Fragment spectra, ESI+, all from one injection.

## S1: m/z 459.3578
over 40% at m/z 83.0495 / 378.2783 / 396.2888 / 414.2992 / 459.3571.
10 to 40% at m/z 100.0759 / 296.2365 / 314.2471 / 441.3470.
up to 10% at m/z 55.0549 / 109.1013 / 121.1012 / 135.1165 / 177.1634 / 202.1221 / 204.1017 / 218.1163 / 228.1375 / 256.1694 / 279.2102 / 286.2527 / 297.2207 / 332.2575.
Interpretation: Ion C28H47N2O3+, likely [M+H]+ of C28H46N2O3; structure open. Class: Steroids and steroid derivatives. Confidence 0.96. Eluted at 4.8 min.
Peak assignments: 459.3571 C28H47N2O3+ precursor | 441.3470 C28H45N2O2+ (loss of H2O) | 414.2992 C26H40NO3+ (loss of C2H7N) | 396.2888 C26H38NO2+ (loss of C2H9NO) | 378.2783 C26H36NO+ (loss of C2H11NO2) | 332.2575 C21H34NO2+ | 314.2471 C21H32NO+ | 297.2207 C21H29O+ | 296.2365 C21H30N+ | 204.1017 C12H14NO2+ | 202.1221 C13H16NO+ | 177.1634 C13H21+ | 121.1012 C9H13+ | 100.0759 C5H10NO+ | 83.0495 C5H7O+ | 55.0549 C4H7+
Candidates for C28H46N2O3 [M+H]+, with the chance of each: CC=C(C)C(=O)NC1C(O)CC2(C)C3CCC4(C)C(=CCC4C(C)N(C)C)C3CCC2C1O: 0.11 | CC(C)=CC(=O)NC1C(O)CC2(C)C(CCC3C4CC=C(C(C)N(C)C)C4(C)CCC32)C1O: 0.10 | none of these: 0.79

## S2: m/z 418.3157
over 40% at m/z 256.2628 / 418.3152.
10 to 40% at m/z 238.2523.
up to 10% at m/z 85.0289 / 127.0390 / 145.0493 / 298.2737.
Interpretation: Composition C22H44NO6+; not identified further. Confidence 0.97. Eluted at 4.8 min.
Peak assignments: 418.3152 C22H44NO6+ precursor | 298.2737 C18H36NO2+ | 256.2628 C16H34NO+ | 238.2523 C16H32N+ | 85.0289 C4H5O2+

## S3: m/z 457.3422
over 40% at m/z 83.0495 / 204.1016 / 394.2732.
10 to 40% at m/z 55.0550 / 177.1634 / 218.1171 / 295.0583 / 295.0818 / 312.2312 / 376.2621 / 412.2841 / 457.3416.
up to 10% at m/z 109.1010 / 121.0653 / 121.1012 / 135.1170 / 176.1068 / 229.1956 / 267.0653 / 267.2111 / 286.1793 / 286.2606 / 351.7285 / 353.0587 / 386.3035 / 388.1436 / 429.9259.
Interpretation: Ion C28H45N2O3+, likely [M+H]+ of C28H44N2O3; structure open. Class: Steroids and steroid derivatives. Confidence 0.93. Eluted at 4.9 min.
Peak assignments: 457.3416 C28H45N2O3+ precursor | 412.2841 C26H38NO3+ (loss of C2H7N) | 394.2732 C26H36NO2+ (loss of C2H9NO) | 312.2312 C21H30NO+ | 229.1956 C17H25+ | 218.1171 C13H16NO2+ | 204.1016 C12H14NO2+ | 177.1634 C13H21+ | 121.1012 C9H13+ | 83.0495 C5H7O+ | 55.0550 C4H7+
Candidates for C28H44N2O3 [M+H]+, with the chance of each: CC(C)=CC(=O)NC1=CCC2(C)C(CC(O)C3C2CCC2(C)C3CCC2C(C)N(C)C)C1=O: 0.16 | none of these: 0.84

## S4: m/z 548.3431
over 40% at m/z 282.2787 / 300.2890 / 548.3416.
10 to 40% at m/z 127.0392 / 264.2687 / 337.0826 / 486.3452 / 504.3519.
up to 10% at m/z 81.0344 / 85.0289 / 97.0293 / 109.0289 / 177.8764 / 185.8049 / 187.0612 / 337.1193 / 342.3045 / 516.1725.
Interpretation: Not annotated. Eluted at 4.9 min.

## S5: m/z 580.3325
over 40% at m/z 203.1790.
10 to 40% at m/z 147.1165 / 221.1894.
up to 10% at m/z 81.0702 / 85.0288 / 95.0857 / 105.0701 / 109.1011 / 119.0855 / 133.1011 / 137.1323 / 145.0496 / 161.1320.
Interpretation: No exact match. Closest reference: Lyciumoside I, C=CC(C)(CCC=C(C)CCC=C(C)CCC=C(C)COC1OC(CO)C(O)C(O)C1O)OC1OC(CO)C(O)C(O)C1O ([M+NH4]+ 648.3954), shifted by -68.0626 (-C5H8). Ion C27H50NO12+, neutral C27H46O12. The formula is firmer than the structure. Eluted at 4.9 min.
Peak assignments: 221.1894 C15H25O+ | 203.1790 C15H23+ | 161.1320 C12H17+ | 147.1165 C11H15+ | 145.0496 C6H9O4+ | 133.1011 C10H13+ | 119.0855 C9H11+ | 109.1011 C8H13+ | 95.0857 C7H11+ | 81.0702 C6H9+

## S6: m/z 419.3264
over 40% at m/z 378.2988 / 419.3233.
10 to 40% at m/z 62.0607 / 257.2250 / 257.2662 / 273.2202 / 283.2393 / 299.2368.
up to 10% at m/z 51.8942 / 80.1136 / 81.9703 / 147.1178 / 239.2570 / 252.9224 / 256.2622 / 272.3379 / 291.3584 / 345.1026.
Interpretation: No annotation. Eluted at 4.9 min.

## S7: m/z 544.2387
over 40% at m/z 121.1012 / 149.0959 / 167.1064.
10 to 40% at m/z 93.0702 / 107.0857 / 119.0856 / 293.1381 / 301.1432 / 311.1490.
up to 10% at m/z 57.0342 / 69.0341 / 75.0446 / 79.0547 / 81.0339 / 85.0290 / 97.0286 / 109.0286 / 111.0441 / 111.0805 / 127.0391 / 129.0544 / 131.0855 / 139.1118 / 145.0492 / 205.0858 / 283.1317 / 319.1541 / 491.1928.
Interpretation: Ion C25H38NO12+, likely [M+NH4]+ of C25H34O12; structure open. Confidence 0.98. Eluted at 5.0 min.
Peak assignments: 319.1541 C18H23O5+ | 311.1490 C16H23O6+ | 301.1432 C18H21O4+ | 293.1381 C16H21O5+ | 205.0858 C12H13O3+ | 167.1064 C10H15O2+ | 149.0959 C10H13O+ | 139.1118 C9H15O+ | 127.0391 C6H7O3+ | 121.1012 C9H13+ | 119.0856 C9H11+ | 107.0857 C8H11+ | 93.0702 C7H9+ | 85.0290 C4H5O2+ | 75.0446 C3H7O2+ | 69.0341 C4H5O+

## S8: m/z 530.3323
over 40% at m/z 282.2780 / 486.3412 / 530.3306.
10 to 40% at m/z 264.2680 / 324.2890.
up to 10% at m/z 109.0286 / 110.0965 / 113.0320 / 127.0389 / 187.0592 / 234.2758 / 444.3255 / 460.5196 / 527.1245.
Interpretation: Unassigned. Eluted at 5.0 min.

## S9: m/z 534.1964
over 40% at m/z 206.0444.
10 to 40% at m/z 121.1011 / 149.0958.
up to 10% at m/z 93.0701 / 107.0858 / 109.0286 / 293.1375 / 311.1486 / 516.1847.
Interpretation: Tentative composition C26H32NO11+. Class: Saccharolipids. Confidence 0.89. Eluted at 5.0 min.
Peak assignments: 516.1847 C26H30NO10+ (loss of H2O) | 293.1375 C16H21O5+ | 206.0444 C10H8NO4+ | 149.0958 C10H13O+ | 121.1011 C9H13+ | 93.0701 C7H9+

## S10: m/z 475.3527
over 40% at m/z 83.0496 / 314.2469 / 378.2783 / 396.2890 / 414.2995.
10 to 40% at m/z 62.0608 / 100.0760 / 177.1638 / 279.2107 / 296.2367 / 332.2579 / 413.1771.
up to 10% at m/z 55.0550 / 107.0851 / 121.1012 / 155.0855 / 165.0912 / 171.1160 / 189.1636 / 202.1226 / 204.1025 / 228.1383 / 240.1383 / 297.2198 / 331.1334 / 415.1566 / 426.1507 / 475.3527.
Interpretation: Composition C28H47N2O4+; not identified further. Class: Steroids and steroid derivatives. Confidence 0.90. Eluted at 5.0 min.
Peak assignments: 475.3527 C28H47N2O4+ precursor | 414.2995 C26H40NO3+ (loss of C2H7NO) | 396.2890 C26H38NO2+ (loss of C2H9NO2) | 378.2783 C26H36NO+ (loss of C2H11NO3) | 332.2579 C21H34NO2+ | 314.2469 C21H32NO+ | 296.2367 C21H30N+ | 228.1383 C15H18NO+ | 202.1226 C13H16NO+ | 189.1636 C14H21+ | 177.1638 C13H21+ | 121.1012 C9H13+ | 100.0760 C5H10NO+ | 83.0496 C5H7O+ | 62.0608 C2H8NO+ | 55.0550 C4H7+

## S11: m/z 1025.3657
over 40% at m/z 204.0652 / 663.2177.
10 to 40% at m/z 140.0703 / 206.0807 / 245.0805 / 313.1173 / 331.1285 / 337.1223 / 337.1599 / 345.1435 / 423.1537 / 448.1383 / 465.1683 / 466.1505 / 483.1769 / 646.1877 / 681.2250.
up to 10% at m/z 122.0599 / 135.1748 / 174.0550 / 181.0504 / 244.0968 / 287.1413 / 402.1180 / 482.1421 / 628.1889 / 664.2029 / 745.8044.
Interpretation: Unknown. Eluted at 5.0 min.

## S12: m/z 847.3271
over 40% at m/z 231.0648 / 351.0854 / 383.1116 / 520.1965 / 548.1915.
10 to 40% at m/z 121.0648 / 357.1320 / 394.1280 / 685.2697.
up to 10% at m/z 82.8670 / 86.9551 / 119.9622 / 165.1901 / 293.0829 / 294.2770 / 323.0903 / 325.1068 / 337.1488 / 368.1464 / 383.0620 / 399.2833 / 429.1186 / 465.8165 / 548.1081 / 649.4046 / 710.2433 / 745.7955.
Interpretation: Ion C44H51N2O15+, likely [M+H]+ of C44H50N2O15; structure open. Class: Lignan glycosides. Confidence 0.97. Eluted at 5.1 min.
Peak assignments: 710.2433 C36H40NO14+ | 548.1915 C30H30NO9+ | 520.1965 C29H30NO8+ | 394.1280 C22H20NO6+ | 383.1116 C21H19O7+ | 357.1320 C20H21O6+ | 351.0854 C20H15O6+ | 337.1488 C14H25O9+ | 325.1068 C19H17O5+ | 293.0829 C6H17N2O11+ | 231.0648 C13H11O4+ | 121.0648 C8H9O+

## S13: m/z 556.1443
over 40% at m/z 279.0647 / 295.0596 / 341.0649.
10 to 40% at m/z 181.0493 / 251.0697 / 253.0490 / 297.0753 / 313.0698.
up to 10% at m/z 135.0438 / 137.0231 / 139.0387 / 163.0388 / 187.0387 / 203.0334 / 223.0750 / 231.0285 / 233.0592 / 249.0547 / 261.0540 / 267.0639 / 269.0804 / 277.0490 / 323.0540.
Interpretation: Putatively Lithospermic acid (C27H22O12, [M+NH4]+): O=C(C=Cc1ccc(O)c2c1C(C(=O)O)C(c1ccc(O)c(O)c1)O2)OC(Cc1ccc(O)c(O)c1)C(=O)O. Class: Phenylpropanoids and polyketides > 2-arylbenzofuran flavonoids. Eluted at 5.1 min.
Peak assignments: 341.0649 C18H13O7+ from *C(=O)C=Cc1ccc(O)c2c1C(C(=O)O)C(c1ccc(O)c(O)c1)O2 | 323.0540 C18H11O6+ | 313.0698 C17H13O6+ from *C=Cc1ccc(O)c2c1C(C(=O)O)C(c1ccc(O)c(O)c1)O2 | 297.0753 C17H13O5+ | 295.0596 C17H11O5+ | 279.0647 C17H11O4+ | 277.0490 C17H9O4+ | 269.0804 C16H13O4+ | 261.0540 C17H9O3+ | 253.0490 C15H9O4+ | 251.0697 C16H11O3+ | 249.0547 C16H9O3+ | 233.0592 C16H9O2+ | 223.0750 C15H11O2+ | 203.0334 C11H7O4+ | 187.0387 C11H7O3+ | 181.0493 C9H9O4+ from *C(Cc1ccc(O)c(O)c1)C(=O)O | 139.0387 C7H7O3+ | 137.0231 C7H5O3+ | 135.0438 C8H7O2+

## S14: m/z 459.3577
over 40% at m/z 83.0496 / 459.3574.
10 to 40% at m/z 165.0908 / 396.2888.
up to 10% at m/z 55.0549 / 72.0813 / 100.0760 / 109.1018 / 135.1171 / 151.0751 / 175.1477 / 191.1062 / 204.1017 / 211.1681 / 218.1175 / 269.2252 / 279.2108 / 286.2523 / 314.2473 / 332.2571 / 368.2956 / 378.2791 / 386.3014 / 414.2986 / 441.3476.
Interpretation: Ion C28H47N2O3+, likely [M+H]+ of C28H46N2O3; structure open. Class: Steroids and steroid derivatives. Confidence 0.94. Eluted at 5.2 min.
Peak assignments: 459.3574 C28H47N2O3+ precursor | 441.3476 C28H45N2O2+ (loss of H2O) | 396.2888 C26H38NO2+ (loss of C2H9NO) | 378.2791 C26H36NO+ (loss of C2H11NO2) | 314.2473 C21H32NO+ | 286.2523 C20H32N+ | 218.1175 C13H16NO2+ | 204.1017 C12H14NO2+ | 165.0908 C10H13O2+ | 151.0751 C9H11O2+ | 100.0760 C5H10NO+ | 83.0496 C5H7O+

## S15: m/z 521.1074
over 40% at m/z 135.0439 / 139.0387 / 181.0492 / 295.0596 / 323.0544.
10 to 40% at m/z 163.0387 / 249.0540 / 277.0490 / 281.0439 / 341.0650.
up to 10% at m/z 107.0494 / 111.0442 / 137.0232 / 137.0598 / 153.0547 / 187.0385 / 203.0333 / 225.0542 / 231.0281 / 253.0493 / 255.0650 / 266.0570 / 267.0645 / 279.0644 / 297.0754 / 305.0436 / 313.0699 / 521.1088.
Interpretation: Ion C27H21O11+, likely [M+H]+ of C27H20O11; structure open. Confidence 0.98. Eluted at 5.2 min.
Peak assignments: 521.1088 C27H21O11+ precursor | 341.0650 C18H13O7+ | 323.0544 C18H11O6+ | 313.0699 C17H13O6+ | 297.0754 C17H13O5+ | 295.0596 C17H11O5+ | 281.0439 C16H9O5+ | 279.0644 C17H11O4+ | 277.0490 C17H9O4+ | 267.0645 C16H11O4+ | 253.0493 C15H9O4+ | 249.0540 C16H9O3+ | 203.0333 C11H7O4+ | 181.0492 C9H9O4+ | 163.0387 C9H7O3+ | 139.0387 C7H7O3+ | 135.0439 C8H7O2+ | 111.0442 C6H7O2+
Candidates for C27H22O12 [M+H-H2O]+, with the chance of each: Lithospermic acid, O=C(C=Cc1ccc(O)c2c1C(C(=O)O)C(c1ccc(O)c(O)c1)O2)OC(Cc1ccc(O)c(O)c1)C(=O)O: 0.09 | O=C(O)C=Cc1ccc(O)c2c1C(C(=O)OC(Cc1ccc(O)c(O)c1)C(=O)O)C(c1ccc(O)c(O)c1)O2: 0.08 | none of these: 0.83

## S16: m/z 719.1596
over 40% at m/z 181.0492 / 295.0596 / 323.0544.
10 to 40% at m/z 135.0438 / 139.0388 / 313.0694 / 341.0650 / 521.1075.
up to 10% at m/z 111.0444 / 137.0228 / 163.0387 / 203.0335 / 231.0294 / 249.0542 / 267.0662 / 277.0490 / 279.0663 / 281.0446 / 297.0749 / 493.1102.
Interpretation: [M+H]+ of Salvianolic acid B (C36H30O16); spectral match. O=C(C=Cc1ccc(O)c2c1C(C(=O)OC(Cc1ccc(O)c(O)c1)C(=O)O)C(c1ccc(O)c(O)c1)O2)OC(Cc1ccc(O)c(O)c1)C(=O)O. Belongs to Phenylpropanoids and polyketides / 2-arylbenzofuran flavonoids. Eluted at 5.3 min.
Peak assignments: 521.1075 C27H21O11+ | 341.0650 C18H13O7+ | 323.0544 C18H11O6+ | 297.0749 C17H13O5+ | 295.0596 C17H11O5+ | 281.0446 C16H9O5+ | 277.0490 C17H9O4+ | 249.0542 C16H9O3+ | 231.0294 C12H7O5+ | 203.0335 C11H7O4+ | 181.0492 C9H9O4+ from *C(Cc1ccc(O)c(O)c1)C(=O)O | 163.0387 C9H7O3+ caffeoyl acylium | 139.0388 C7H7O3+ | 137.0228 C7H5O3+ | 135.0438 C8H7O2+ | 111.0444 C6H7O2+ from *c1ccc(O)c(O)c1

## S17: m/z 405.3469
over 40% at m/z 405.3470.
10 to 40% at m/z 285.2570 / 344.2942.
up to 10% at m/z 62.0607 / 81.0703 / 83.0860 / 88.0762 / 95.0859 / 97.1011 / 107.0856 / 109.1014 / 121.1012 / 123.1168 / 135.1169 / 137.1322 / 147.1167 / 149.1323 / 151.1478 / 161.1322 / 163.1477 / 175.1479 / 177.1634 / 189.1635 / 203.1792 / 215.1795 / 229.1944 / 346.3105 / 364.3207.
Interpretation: Composition C25H45N2O2+; not identified further. Class: Steroids and steroid derivatives. Confidence 1.00. Eluted at 5.3 min.
Peak assignments: 405.3470 C25H45N2O2+ precursor | 364.3207 C23H42NO2+ (loss of C2H3N) | 346.3105 C23H40NO+ (loss of C2H5NO) | 344.2942 C23H38NO+ (loss of C2H7NO) | 285.2570 C21H33+ | 229.1944 C17H25+ | 215.1795 C16H23+ | 203.1792 C15H23+ | 189.1635 C14H21+ | 177.1634 C13H21+ | 175.1479 C13H19+ | 163.1477 C12H19+ | 161.1322 C12H17+ | 151.1478 C11H19+ | 149.1323 C11H17+ | 147.1167 C11H15+ | 137.1322 C10H17+ | 135.1169 C10H15+ | 123.1168 C9H15+ | 121.1012 C9H13+ | 109.1014 C8H13+ | 107.0856 C8H11+ | 97.1011 C7H13+ | 95.0859 C7H11+ | 88.0762 C4H10NO+ | 83.0860 C6H11+ | 81.0703 C6H9+ | 62.0607 C2H8NO+

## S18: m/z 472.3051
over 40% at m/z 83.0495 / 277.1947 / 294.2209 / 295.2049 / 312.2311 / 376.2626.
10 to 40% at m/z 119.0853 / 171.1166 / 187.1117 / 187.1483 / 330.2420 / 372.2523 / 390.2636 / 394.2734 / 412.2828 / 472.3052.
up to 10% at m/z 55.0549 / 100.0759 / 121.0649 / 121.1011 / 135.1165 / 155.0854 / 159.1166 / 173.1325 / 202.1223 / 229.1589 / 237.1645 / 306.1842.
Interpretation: Composition C28H42NO5+; not identified further. Confidence 0.99. Eluted at 5.3 min.
Peak assignments: 472.3052 C28H42NO5+ precursor | 394.2734 C26H36NO2+ (loss of C2H6O3) | 390.2636 C23H36NO4+ (loss of C5H6O) | 376.2626 C26H34NO+ (loss of C2H8O4) | 372.2523 C23H34NO3+ | 330.2420 C21H32NO2+ | 312.2311 C21H30NO+ | 295.2049 C21H27O+ | 294.2209 C21H28N+ | 277.1947 C21H25+ | 237.1645 C18H21+ | 229.1589 C16H21O+ | 202.1223 C13H16NO+ | 187.1483 C14H19+ | 187.1117 C13H15O+ | 173.1325 C13H17+ | 171.1166 C13H15+ | 159.1166 C12H15+ | 155.0854 C12H11+ | 135.1165 C10H15+ | 121.1011 C9H13+ | 121.0649 C8H9O+ | 119.0853 C9H11+ | 100.0759 C5H10NO+ | 83.0495 C5H7O+ | 55.0549 C4H7+

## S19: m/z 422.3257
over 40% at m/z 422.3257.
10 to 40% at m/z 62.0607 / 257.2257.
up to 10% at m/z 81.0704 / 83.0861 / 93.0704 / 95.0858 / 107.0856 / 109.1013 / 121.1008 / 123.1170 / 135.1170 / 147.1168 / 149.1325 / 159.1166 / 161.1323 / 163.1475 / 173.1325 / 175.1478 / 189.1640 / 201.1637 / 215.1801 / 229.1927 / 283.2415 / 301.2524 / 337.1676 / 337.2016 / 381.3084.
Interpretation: Composition C25H44NO4+; not identified further. Class: Steroids and steroid derivatives. Confidence 0.96. Eluted at 5.3 min.
Peak assignments: 422.3257 C25H44NO4+ precursor | 301.2524 C21H33O+ | 257.2257 C19H29+ | 201.1637 C15H21+ | 175.1478 C13H19+ | 173.1325 C13H17+ | 161.1323 C12H17+ | 149.1325 C11H17+ | 147.1168 C11H15+ | 135.1170 C10H15+ | 121.1008 C9H13+ | 107.0856 C8H11+ | 95.0858 C7H11+ | 81.0704 C6H9+ | 62.0607 C2H8NO+

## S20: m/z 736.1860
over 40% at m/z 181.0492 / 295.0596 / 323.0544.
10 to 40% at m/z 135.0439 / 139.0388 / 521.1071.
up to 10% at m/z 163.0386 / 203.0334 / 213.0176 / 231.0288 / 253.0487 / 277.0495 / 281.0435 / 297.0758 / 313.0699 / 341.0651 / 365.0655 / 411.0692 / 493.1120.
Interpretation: [M+NH4]+, C36H30O16, O=C(C=Cc1ccc(O)c2c1C(C(=O)OC(Cc1ccc(O)c(O)c1)C(=O)O)C(c1ccc(O)c(O)c1)O2)OC(Cc1ccc(O)c(O)c1)C(=O)O, Salvianolic acid B [level 2]. Belongs to Phenylpropanoids and polyketides > 2-arylbenzofuran flavonoids. Eluted at 5.3 min.
Peak assignments: 341.0651 C18H13O7+ | 323.0544 C18H11O6+ | 295.0596 C17H11O5+ | 281.0435 C16H9O5+ | 181.0492 C9H9O4+ from *C(Cc1ccc(O)c(O)c1)C(=O)O | 163.0386 C9H7O3+ caffeoyl acylium | 139.0388 C7H7O3+ | 135.0439 C8H7O2+

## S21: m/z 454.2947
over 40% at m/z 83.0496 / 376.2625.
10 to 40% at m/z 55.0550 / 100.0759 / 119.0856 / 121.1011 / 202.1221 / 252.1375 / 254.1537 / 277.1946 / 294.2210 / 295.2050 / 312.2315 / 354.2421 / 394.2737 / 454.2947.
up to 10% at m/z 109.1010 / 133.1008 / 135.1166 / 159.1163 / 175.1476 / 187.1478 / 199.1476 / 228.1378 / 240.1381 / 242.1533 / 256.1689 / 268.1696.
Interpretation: Composition C28H40NO4+; not identified further. Confidence 0.99. Eluted at 5.4 min.
Peak assignments: 454.2947 C28H40NO4+ precursor | 394.2737 C26H36NO2+ (loss of C2H4O2) | 376.2625 C26H34NO+ (loss of C2H6O3) | 354.2421 C23H32NO2+ | 312.2315 C21H30NO+ | 295.2050 C21H27O+ | 294.2210 C21H28N+ | 277.1946 C21H25+ | 268.1696 C18H22NO+ | 256.1689 C17H22NO+ | 254.1537 C17H20NO+ | 252.1375 C17H18NO+ | 242.1533 C16H20NO+ | 240.1381 C16H18NO+ | 228.1378 C15H18NO+ | 202.1221 C13H16NO+ | 199.1476 C15H19+ | 187.1478 C14H19+ | 175.1476 C13H19+ | 159.1163 C12H15+ | 135.1166 C10H15+ | 133.1008 C10H13+ | 121.1011 C9H13+ | 119.0856 C9H11+ | 109.1010 C8H13+ | 100.0759 C5H10NO+ | 83.0496 C5H7O+ | 55.0550 C4H7+

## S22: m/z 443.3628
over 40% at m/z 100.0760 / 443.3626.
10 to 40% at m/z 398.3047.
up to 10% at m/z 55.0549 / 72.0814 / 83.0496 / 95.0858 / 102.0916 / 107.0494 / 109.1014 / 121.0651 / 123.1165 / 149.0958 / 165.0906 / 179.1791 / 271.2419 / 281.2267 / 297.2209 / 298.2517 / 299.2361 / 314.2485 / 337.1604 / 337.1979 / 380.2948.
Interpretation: Ion C28H47N2O2+, likely [M+H]+ of C28H46N2O2; structure open. Class: Steroids and steroid derivatives. Confidence 0.95. Eluted at 5.4 min.
Peak assignments: 443.3626 C28H47N2O2+ precursor | 398.3047 C26H40NO2+ (loss of C2H7N) | 380.2948 C26H38NO+ (loss of C2H9NO) | 314.2485 C21H32NO+ | 299.2361 C21H31O+ | 281.2267 C21H29+ | 271.2419 C20H31+ | 165.0906 C10H13O2+ | 107.0494 C7H7O+ | 100.0760 C5H10NO+ | 83.0496 C5H7O+ | 72.0814 C4H10N+
Candidates for C28H46N2O2 [M+H]+, with the chance of each: CC(C)=CC(=O)NC1CCC2(C)C(CCC3C2CCC2(C)C3CCC2C(C)N(C)C)C1=O (in silico): 0.05 | CC(C)=CC(=O)NC1CCC2(C)C(=CCC3C2CCC2(C)C3CC(O)C2C(C)N(C)C)C1: 0.04 | CC(C)=CC(=O)NC1CC2CCC3C4=CCC(C(C)N(C)C)C4(C)CCC3C2(C)CC1O (in silico): 0.03 | none of these: 0.88

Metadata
Organism or sample type: Zamioculcas zamiifolia
Acquired on: Orbitrap Fusion
Study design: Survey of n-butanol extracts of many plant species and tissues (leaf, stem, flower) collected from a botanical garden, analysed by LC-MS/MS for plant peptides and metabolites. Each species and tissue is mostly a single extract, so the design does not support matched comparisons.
Material: stem
Setting: botanical garden, adult live plants
Project: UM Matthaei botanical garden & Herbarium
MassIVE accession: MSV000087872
